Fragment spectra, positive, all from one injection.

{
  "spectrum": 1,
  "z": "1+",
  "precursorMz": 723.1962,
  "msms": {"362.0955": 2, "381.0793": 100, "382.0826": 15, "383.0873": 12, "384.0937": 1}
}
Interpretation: Ion C23H40N4O20P+; neutral C23H39N4O20P, RDBE 7; structure open. Retention time: 0.3 min.

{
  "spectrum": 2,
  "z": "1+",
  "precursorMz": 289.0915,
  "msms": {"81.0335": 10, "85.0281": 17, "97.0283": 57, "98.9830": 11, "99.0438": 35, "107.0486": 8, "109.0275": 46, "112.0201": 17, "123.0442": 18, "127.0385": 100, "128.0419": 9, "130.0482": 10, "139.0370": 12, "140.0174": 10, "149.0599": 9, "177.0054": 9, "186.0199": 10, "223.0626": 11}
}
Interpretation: Composition C12H17O8+; not identified further. Retention time: 0.3 min.

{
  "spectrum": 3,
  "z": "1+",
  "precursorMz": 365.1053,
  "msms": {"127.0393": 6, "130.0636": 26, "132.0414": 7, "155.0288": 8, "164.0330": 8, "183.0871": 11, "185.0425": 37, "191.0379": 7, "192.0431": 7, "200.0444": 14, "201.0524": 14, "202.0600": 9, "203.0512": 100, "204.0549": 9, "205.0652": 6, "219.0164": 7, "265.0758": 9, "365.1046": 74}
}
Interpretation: Composition C12H22NaO11+; not identified further. Retention time: 0.4 min.

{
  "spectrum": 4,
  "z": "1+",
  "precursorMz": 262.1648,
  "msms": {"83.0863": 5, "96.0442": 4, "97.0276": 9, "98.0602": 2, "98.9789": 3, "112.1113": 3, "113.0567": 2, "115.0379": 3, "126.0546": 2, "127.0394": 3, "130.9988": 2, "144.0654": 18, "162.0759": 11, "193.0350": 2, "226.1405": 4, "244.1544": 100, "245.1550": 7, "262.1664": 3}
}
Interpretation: C12H24NO5+; most likely C12H23NO5 as [M+H]+. No structure assigned. Class: Organooxygen compounds. Retention time: 0.4 min.
Ranked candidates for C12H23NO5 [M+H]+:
  4% OC1COC(O)(CNC2CCCCC2)C(O)C1O (in silico)
  4% 3-(cyclohexylamino)-6-(hydroxymethyl)oxane-2,4,5-triol, OCC1OC(O)C(NC2CCCCC2)C(O)C1O
  3% OCC1OC(O)(CNC2CCCCC2)C(O)C1O (in silico)
  3% 2-(cyclohexylamino)-6-(hydroxymethyl)oxane-3,4,5-triol, OCC1OC(NC2CCCCC2)C(O)C(O)C1O
  3% 2-(cyclohexylamino)-2-(hydroxymethyl)oxane-3,4,5-triol, OCC1(NC2CCCCC2)OCC(O)C(O)C1O
  83% something else

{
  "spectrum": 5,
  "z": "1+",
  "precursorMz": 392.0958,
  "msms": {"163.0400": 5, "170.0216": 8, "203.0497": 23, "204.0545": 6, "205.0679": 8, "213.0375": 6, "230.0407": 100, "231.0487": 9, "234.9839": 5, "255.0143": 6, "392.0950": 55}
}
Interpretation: C16H19NNaO9+; most likely C16H19NO9 as [M+Na]+. No structure assigned. Retention time: 0.6 min.
Ranked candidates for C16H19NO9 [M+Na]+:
  16% O=C(O)CC1(OC2OC(CO)C(O)C(O)C2O)C(=O)Nc2ccccc21
  84% something else

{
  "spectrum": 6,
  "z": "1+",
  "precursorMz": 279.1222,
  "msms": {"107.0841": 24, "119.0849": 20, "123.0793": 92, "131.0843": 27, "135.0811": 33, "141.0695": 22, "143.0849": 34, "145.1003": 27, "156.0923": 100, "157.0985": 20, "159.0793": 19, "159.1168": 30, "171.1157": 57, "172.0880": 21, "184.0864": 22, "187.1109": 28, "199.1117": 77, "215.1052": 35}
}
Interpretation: C15H19O5+; most likely C15H18O5 as [M+H]+. No structure assigned. Retention time: 1.8 min.

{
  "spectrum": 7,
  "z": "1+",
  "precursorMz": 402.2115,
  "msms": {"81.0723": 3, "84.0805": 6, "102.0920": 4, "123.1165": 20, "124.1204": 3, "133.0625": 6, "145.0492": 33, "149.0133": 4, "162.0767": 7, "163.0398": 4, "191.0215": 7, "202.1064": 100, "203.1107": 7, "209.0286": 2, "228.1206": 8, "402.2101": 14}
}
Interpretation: C19H32NO8+; most likely C19H31NO8 as [M+H]+. No structure assigned. Class: Carboxylic acids and derivatives. Retention time: 2.3 min.
Ranked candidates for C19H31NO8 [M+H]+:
  22% CC1(C)CC(OC(=O)CCC(=O)O)CC(C)(C)N1CCOC(=O)CCC(=O)O (in silico)
  78% something else

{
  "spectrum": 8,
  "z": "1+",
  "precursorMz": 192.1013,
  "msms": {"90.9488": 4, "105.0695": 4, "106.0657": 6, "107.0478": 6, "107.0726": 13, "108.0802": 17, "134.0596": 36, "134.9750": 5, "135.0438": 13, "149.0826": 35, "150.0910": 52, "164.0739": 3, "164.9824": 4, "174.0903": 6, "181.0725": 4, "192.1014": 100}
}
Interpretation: Composition C11H14NO2+; not identified further. Class: Pyridines and derivatives. Retention time: 2.5 min.

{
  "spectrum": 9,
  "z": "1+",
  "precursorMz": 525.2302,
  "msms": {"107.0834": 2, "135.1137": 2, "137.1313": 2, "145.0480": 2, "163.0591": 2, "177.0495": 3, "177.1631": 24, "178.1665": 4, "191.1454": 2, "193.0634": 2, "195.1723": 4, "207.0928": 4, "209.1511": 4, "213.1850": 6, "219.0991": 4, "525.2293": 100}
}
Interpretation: C24H38NaO11+; most likely C24H38O11 as [M+Na]+. No structure assigned. Class: Fatty Acyls. Another ion of the same compound would help confirm this. Retention time: 3.4 min.

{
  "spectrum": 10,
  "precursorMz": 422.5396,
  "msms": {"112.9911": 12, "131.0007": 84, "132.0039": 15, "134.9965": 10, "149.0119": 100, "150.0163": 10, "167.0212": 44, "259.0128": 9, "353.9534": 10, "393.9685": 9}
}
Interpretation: Unknown. Retention time: 4.3 min.

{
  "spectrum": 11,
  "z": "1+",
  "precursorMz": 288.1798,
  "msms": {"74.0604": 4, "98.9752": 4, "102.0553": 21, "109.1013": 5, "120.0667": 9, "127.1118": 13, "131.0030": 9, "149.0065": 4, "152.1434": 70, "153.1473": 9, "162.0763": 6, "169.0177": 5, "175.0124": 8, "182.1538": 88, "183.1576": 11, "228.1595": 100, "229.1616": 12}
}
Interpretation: C14H26NO5+; most likely C14H25NO5 as [M+H]+. No structure assigned. Class: Carboxylic acids and derivatives. Retention time: 4.7 min.

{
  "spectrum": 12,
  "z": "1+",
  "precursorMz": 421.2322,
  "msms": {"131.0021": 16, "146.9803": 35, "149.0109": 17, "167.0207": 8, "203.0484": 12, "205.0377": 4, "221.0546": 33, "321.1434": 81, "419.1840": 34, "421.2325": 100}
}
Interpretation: C18H39NaO7P+; most likely C18H39O7P as [M+Na]+. No structure assigned. Class: Organic phosphoric acids and derivatives. Retention time: 6.8 min.
Ranked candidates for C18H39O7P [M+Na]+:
  16% Tri(butoxyethyl)phosphate, CCCCOCCOP(=O)(OCCOCCCC)OCCOCCCC
  84% something else

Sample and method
Organism: Malus domestica
Instrument: maXis
Study design: Metabolic profiling of apple cider and apple skin from four apple varieties (Fuji, Ribston Pippin, Newtown Pippin, Granny ). Samples were extracted with alcohol-water mixtures and analysed by LC-MS/MS. Solvent blanks and standard mixes serve as controls.
Run details: strain: Ribston Pippin; material: apple cider
